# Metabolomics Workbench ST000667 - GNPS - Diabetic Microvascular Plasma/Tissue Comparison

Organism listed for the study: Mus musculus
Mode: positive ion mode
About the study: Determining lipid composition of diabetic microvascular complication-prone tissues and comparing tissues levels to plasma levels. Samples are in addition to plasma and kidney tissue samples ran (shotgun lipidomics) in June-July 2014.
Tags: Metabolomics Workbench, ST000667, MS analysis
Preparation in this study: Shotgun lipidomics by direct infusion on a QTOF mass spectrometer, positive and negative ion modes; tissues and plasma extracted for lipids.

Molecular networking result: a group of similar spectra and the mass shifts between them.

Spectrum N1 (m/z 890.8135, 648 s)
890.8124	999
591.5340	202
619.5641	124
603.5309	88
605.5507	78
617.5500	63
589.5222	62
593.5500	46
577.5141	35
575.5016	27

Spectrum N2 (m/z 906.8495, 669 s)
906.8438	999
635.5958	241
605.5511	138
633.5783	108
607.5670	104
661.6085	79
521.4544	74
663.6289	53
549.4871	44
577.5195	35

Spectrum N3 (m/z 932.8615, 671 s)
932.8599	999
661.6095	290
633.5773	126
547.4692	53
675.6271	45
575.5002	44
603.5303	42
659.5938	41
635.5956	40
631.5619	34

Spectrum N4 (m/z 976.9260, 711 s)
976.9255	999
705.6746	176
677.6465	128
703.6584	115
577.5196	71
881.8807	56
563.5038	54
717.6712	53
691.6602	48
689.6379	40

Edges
N3 = N2 +C2H2 (26.0119)
N4 = N2 +C5H10 (70.0764)
N3 = N1 +C3H6 (42.0479)

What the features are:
N2: [M+NH4]+ of TG 54:1, C57H108O6 (rule-based lipid annotation).
N3: triacylglycerol; TG 56:2; C59H110O6; [M+NH4]+.
N4: Peaks explained: 705.6746 C46H89O4+, 703.6584 C46H87O4+, 691.6602 C45H87O4+, 677.6465 C44H85O4+, 577.5196 C37H69O4+, 563.5038 C36H67O4+. Composition C62H122NO6+; not identified further.
N1: [M+NH4]+ of TG 53:2, C56H104O6 (rule-based lipid annotation).
